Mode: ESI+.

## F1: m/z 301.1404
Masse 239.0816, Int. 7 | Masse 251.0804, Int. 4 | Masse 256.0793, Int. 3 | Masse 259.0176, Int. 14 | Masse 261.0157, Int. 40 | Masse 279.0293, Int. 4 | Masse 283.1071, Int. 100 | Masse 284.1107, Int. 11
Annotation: Unknown. RT 6.6 min.

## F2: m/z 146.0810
Masse 82.0649, Int. 15 C5H8N+ | Masse 86.0597, Int. 5 C4H8NO+ | Masse 96.9609, Int. 8 | Masse 100.0755, Int. 100 C5H10NO+ | Masse 101.0595, Int. 5 C5H9O2+ | Masse 101.0787, Int. 4 | Masse 105.9535, Int. 5 | Masse 122.0193, Int. 4 | Masse 124.0147, Int. 5 | Masse 128.0704, Int. 7 C6H10NO2+ | Masse 128.9504, Int. 11 | Masse 146.0809, Int. 100 C6H12NO3+ (precursor)
Annotation: C6H12NO3+; most likely C6H11NO3 as [M+H]+. No structure assigned. Class: Carboxylic acids and derivatives. Estimated probability 0.98. RT 6.7 min.
Ranked candidates for C6H11NO3 [M+H]+: 0.07 CN1CC(O)CC1C(=O)O | 0.06 O=C(O)C1CCC(O)CN1 | 0.87 none of these

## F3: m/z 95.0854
Masse 65.0385, Int. 12 C5H5+ | Masse 67.0543, Int. 75 C5H7+ | Masse 68.0493, Int. 10 | Masse 77.0052, Int. 8 | Masse 77.0226, Int. 12 | Masse 77.0384, Int. 13 | Masse 82.0136, Int. 16 | Masse 93.0697, Int. 15 | Masse 95.0855, Int. 100 C7H11+ (precursor)
Annotation: Ion formula C7H11+; adduct and structure open. Estimated probability 1.00. RT 6.7 min.

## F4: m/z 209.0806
Masse 57.0699, Int. 22 C4H9+ | Masse 59.0493, Int. 100 C3H7O+ | Masse 71.0486, Int. 5 C4H7O+ | Masse 73.0645, Int. 26 C4H9O+ | Masse 74.0598, Int. 21 | Masse 74.0963, Int. 5 | Masse 75.0258, Int. 4 | Masse 79.0539, Int. 6 C6H7+ | Masse 84.9595, Int. 89 | Masse 85.0644, Int. 7 C5H9O+ | Masse 93.0693, Int. 11 C7H9+ | Masse 95.0853, Int. 7 C7H11+ | Masse 98.9606, Int. 5 | Masse 101.0594, Int. 44 C5H9O2+ | Masse 107.0851, Int. 9 C8H11+ | Masse 119.0848, Int. 5 C9H11+ | Masse 120.9294, Int. 5 | Masse 121.0645, Int. 21 C8H9O+ | Masse 123.1169, Int. 6 | Masse 125.9863, Int. 21 | Masse 129.0181, Int. 8 C5H5O4+ | Masse 131.0489, Int. 6 C9H7O+ | Masse 134.0361, Int. 6 | Masse 135.1166, Int. 24 | Masse 139.0023, Int. 6 | Masse 139.0384, Int. 6 C7H7O3+ | Masse 149.0595, Int. 11 C9H9O2+ | Masse 149.1310, Int. 6 | Masse 163.0746, Int. 6 C10H11O2+ | Masse 163.9389, Int. 5 | Masse 177.0542, Int. 25 C10H9O3+ | Masse 181.0489, Int. 20 C9H9O4+ | Masse 191.0700, Int. 20 C11H11O3+ | Masse 194.9412, Int. 7 | Masse 209.0804, Int. 22 C11H13O4+ (precursor)
Annotation: Ion formula C11H13O4+; adduct and structure open. Estimated probability 0.99. RT 6.8 min.

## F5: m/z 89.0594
Masse 50.0143, Int. 4 | Masse 56.9647, Int. 8 | Masse 61.0285, Int. 100 C2H5O2+ | Masse 67.9086, Int. 5 | Masse 70.0648, Int. 9 | Masse 72.0441, Int. 13 | Masse 89.0591, Int. 10 C4H9O2+ (precursor)
Annotation: Ion formula C4H9O2+; adduct and structure open. Possibly formed in the source. Estimated probability 0.98. RT 6.8 min.

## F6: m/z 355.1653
Masse 73.0467, Int. 7 | Masse 137.0594, Int. 27 C8H9O2+ | Masse 160.0753, Int. 100 C10H10NO+ | Masse 161.0955, Int. 23 C11H13O+ | Masse 176.1194, Int. 9 | Masse 177.0906, Int. 12 C11H13O2+ | Masse 249.1835, Int. 24 | Masse 338.1379, Int. 6 C20H20NO4+
Annotation: Ion formula C20H23N2O4+; adduct and structure open. Estimated probability 0.97. RT 6.9 min.

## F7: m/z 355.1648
Masse 137.0596, Int. 9 C8H9O2+ | Masse 139.0385, Int. 13 C7H7O3+ | Masse 151.0386, Int. 5 C8H7O3+ | Masse 160.0754, Int. 100 C10H10NO+ | Masse 161.0791, Int. 6 | Masse 161.0960, Int. 13 C11H13O+ | Masse 176.1193, Int. 3 | Masse 189.1022, Int. 7 C11H13N2O+ | Masse 249.1844, Int. 14
Annotation: Ion formula C20H23N2O4+; adduct and structure open. Estimated probability 0.97. RT 7.0 min.

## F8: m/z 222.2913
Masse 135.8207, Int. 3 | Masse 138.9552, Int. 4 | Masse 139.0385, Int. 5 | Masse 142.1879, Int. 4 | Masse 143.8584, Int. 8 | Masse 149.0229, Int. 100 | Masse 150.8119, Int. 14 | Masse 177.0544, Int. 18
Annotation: No confident match or formula. RT 7.1 min.

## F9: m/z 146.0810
Masse 82.0649, Int. 15 C5H8N+ | Masse 86.0597, Int. 4 C4H8NO+ | Masse 91.0239, Int. 3 | Masse 99.1086, Int. 29 | Masse 99.1154, Int. 8 | Masse 100.0754, Int. 92 C5H10NO+ | Masse 101.0490, Int. 7 | Masse 101.0562, Int. 29 | Masse 102.0478, Int. 18 | Masse 104.0789, Int. 5 | Masse 105.1163, Int. 4 | Masse 105.9534, Int. 4 | Masse 128.0702, Int. 4 C6H10NO2+ | Masse 128.9059, Int. 3 | Masse 128.9505, Int. 4 | Masse 137.8768, Int. 9 | Masse 146.0807, Int. 100 C6H12NO3+ (precursor)
Annotation: C6H12NO3+; most likely C6H11NO3 as [M+H]+. No structure assigned. Class: Carboxylic acids and derivatives. Estimated probability 0.90. RT 7.1 min.

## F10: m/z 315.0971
Masse 91.0540, Int. 12 C7H7+ | Masse 92.0573, Int. 5 | Masse 107.0852, Int. 4 | Masse 149.0232, Int. 6 C8H5O3+ | Masse 149.0595, Int. 11 C9H9O2+ | Masse 150.0264, Int. 4 | Masse 269.0910, Int. 6 C15H13N2O3+ | Masse 297.0864, Int. 100 C16H13N2O4+ | Masse 298.0903, Int. 11
Annotation: C16H15N2O5+; most likely C16H14N2O5 as [M+H]+. No structure assigned. Estimated probability 0.83. RT 7.2 min.

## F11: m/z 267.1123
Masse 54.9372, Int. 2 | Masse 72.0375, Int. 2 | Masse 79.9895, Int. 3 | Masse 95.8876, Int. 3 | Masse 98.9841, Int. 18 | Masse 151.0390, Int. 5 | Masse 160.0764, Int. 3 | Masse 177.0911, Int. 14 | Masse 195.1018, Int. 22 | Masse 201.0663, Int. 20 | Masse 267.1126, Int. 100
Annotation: No confident match or formula. RT 7.2 min.

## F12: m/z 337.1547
Masse 151.0391, Int. 3 | Masse 160.0756, Int. 100 C10H10NO+ | Masse 161.0603, Int. 4 | Masse 161.0787, Int. 7 | Masse 178.0861, Int. 40 C10H12NO2+ | Masse 186.0915, Int. 7 C12H12NO+ | Masse 304.0842, Int. 7 | Masse 319.1073, Int. 28 | Masse 337.1542, Int. 8 C20H21N2O3+ (precursor)
Annotation: Ion formula C20H21N2O3+; adduct and structure open. Estimated probability 0.97. RT 7.2 min.

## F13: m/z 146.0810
Masse 82.0650, Int. 17 C5H8N+ | Masse 86.0598, Int. 7 C4H8NO+ | Masse 100.0755, Int. 100 C5H10NO+ | Masse 101.0789, Int. 4 | Masse 103.9554, Int. 3 | Masse 104.0086, Int. 4 | Masse 105.9537, Int. 6 | Masse 109.1014, Int. 4 | Masse 122.0189, Int. 3 | Masse 124.0143, Int. 4 | Masse 128.0704, Int. 6 C6H10NO2+ | Masse 128.9505, Int. 5 | Masse 146.0809, Int. 98 C6H12NO3+ (precursor)
Annotation: C6H12NO3+; most likely C6H11NO3 as [M+H]+. No structure assigned. Class: Carboxylic acids and derivatives. Estimated probability 0.98. RT 7.3 min.
Ranked candidates for C6H11NO3 [M+H]+: 0.07 CN1CC(O)CC1C(=O)O | 0.06 O=C(O)C1CCC(O)CN1 | 0.87 none of these

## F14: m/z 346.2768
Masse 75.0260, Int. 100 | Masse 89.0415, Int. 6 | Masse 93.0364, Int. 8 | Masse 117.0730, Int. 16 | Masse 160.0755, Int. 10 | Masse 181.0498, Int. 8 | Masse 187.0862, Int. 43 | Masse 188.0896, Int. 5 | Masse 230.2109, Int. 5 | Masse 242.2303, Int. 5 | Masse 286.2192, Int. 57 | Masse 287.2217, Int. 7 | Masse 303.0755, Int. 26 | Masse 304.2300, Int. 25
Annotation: No annotation. RT 7.3 min.

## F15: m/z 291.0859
Masse 123.0438, Int. 44 C7H7O2+ | Masse 139.0388, Int. 100 C7H7O3+ | Masse 140.0421, Int. 6 | Masse 147.0438, Int. 18 C9H7O2+ | Masse 151.0387, Int. 3 C8H7O3+ | Masse 157.0835, Int. 12 | Masse 165.0544, Int. 9 C9H9O3+ | Masse 207.0650, Int. 9 C11H11O4+
Annotation: Putatively epicatechin (C15H14O6, [M+H]+): Oc1cc(O)c2c(c1)OC(c1ccc(O)c(O)c1)C(O)C2 Could also be 3`,4,4`,5,7-Pentahydroxyflavan (Oc1cc(O)c2c(c1)OC(c1ccc(O)c(O)c1)CC2O). RT 7.4 min.

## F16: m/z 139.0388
Masse 55.0543, Int. 6 C4H7+ | Masse 56.9650, Int. 75 | Masse 57.9349, Int. 7 | Masse 65.0387, Int. 28 C5H5+ | Masse 67.0543, Int. 5 C5H7+ | Masse 69.0334, Int. 16 C4H5O+ | Masse 69.0698, Int. 19 | Masse 70.9801, Int. 4 | Masse 79.0540, Int. 14 | Masse 81.0696, Int. 15 | Masse 83.0490, Int. 58 C5H7O+ | Masse 83.0853, Int. 7 | Masse 84.9595, Int. 16 | Masse 91.0542, Int. 3 | Masse 93.0334, Int. 35 C6H5O+ | Masse 93.0698, Int. 45 | Masse 95.0492, Int. 18 C6H7O+ | Masse 95.0854, Int. 16 | Masse 97.0285, Int. 3 | Masse 97.0648, Int. 14 | Masse 98.9611, Int. 73 | Masse 98.9839, Int. 4 | Masse 111.0439, Int. 100 C6H7O2+ | Masse 113.9636, Int. 11 | Masse 116.9719, Int. 26 | Masse 121.0285, Int. 20 C7H5O2+ | Masse 121.1011, Int. 29 | Masse 125.0232, Int. 50 C6H5O3+ | Masse 126.9676, Int. 6 | Masse 139.0387, Int. 97 C7H7O3+ (precursor)
Annotation: Ion formula C7H7O3+; adduct and structure open. Estimated probability 1.00. RT 7.4 min.

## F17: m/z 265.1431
Masse 93.0697, Int. 24 C7H9+ | Masse 95.0490, Int. 24 C6H7O+ | Masse 95.0852, Int. 21 C7H11+ | Masse 105.0698, Int. 30 C8H9+ | Masse 109.0645, Int. 22 C7H9O+ | Masse 111.0440, Int. 28 C6H7O2+ | Masse 113.0595, Int. 22 C6H9O2+ | Masse 119.0855, Int. 50 C9H11+ | Masse 121.0645, Int. 37 C8H9O+ | Masse 123.0801, Int. 23 C8H11O+ | Masse 131.0853, Int. 25 C10H11+ | Masse 135.0802, Int. 84 C9H11O+ | Masse 137.0960, Int. 17 C9H13O+ | Masse 145.1009, Int. 40 C11H13+ | Masse 147.0802, Int. 45 C10H11O+ | Masse 147.1166, Int. 17 C11H15+ | Masse 157.1010, Int. 30 C12H13+ | Masse 159.0804, Int. 36 C11H11O+ | Masse 159.1163, Int. 49 C12H15+ | Masse 161.0955, Int. 42 C11H13O+ | Masse 165.0909, Int. 44 C10H13O2+ | Masse 173.0962, Int. 30 C12H13O+ | Masse 173.1321, Int. 28 C13H17+ | Masse 175.0751, Int. 100 C11H11O2+ | Masse 175.1114, Int. 66 C12H15O+ | Masse 177.0904, Int. 36 C11H13O2+ | Masse 181.0491, Int. 28 C9H9O4+ | Masse 187.1111, Int. 53 C13H15O+ | Masse 189.1271, Int. 21 C13H17O+ | Masse 199.1115, Int. 27 C14H15O+ | Masse 201.1259, Int. 38 | Masse 203.1060, Int. 43 C13H15O2+ | Masse 211.1117, Int. 21 C15H15O+ | Masse 217.1226, Int. 19 C14H17O2+ | Masse 229.1211, Int. 29 C15H17O2+ | Masse 247.1324, Int. 24 C15H19O3+
Annotation: Ion formula C15H21O4+; adduct and structure open. Estimated probability 1.00. RT 7.4 min.

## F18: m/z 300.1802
Masse 93.0698, Int. 14 C7H9+ | Masse 105.0698, Int. 18 C8H9+ | Masse 111.0441, Int. 17 C6H7O2+ | Masse 113.0598, Int. 13 C6H9O2+ | Masse 119.0857, Int. 20 C9H11+ | Masse 121.0647, Int. 18 C8H9O+ | Masse 123.0803, Int. 17 C8H11O+ | Masse 135.0803, Int. 57 C9H11O+ | Masse 137.0965, Int. 14 C9H13O+ | Masse 145.1012, Int. 16 C11H13+ | Masse 147.0804, Int. 14 C10H11O+ | Masse 157.1015, Int. 17 C12H13+ | Masse 159.0807, Int. 23 C11H11O+ | Masse 159.1170, Int. 22 C12H15+ | Masse 160.0760, Int. 21 C10H10NO+ | Masse 161.0959, Int. 30 C11H13O+ | Masse 165.0907, Int. 29 C10H13O2+ | Masse 173.0966, Int. 21 C12H13O+ | Masse 173.1329, Int. 18 C13H17+ | Masse 175.0749, Int. 58 | Masse 175.1116, Int. 39 C12H15O+ | Masse 187.1117, Int. 46 C13H15O+ | Masse 189.0909, Int. 15 C12H13O2+ | Masse 189.1275, Int. 22 C13H17O+ | Masse 193.0860, Int. 8 | Masse 199.1112, Int. 26 C14H15O+ | Masse 201.1272, Int. 42 C14H17O+ | Masse 203.1065, Int. 62 C13H15O2+ | Masse 205.1220, Int. 8 C13H17O2+ | Masse 211.1109, Int. 34 C15H15O+ | Masse 217.1225, Int. 44 C14H17O2+ | Masse 219.1384, Int. 16 C14H19O2+ | Masse 229.1218, Int. 37 C15H17O2+ | Masse 247.1327, Int. 70 C15H19O3+ | Masse 265.1430, Int. 100 C15H21O4+ | Masse 283.1081, Int. 21
Annotation: Ion formula C15H26NO5+; adduct and structure open. Estimated probability 1.00. RT 7.4 min.

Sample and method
Listed for the study as a whole: Aspergillaceae sp., Meruliaceae sp.
MS platform: Q Exactive Plus
Extract: 50/50 methanol/water
Material: unwetted wood shavings
Data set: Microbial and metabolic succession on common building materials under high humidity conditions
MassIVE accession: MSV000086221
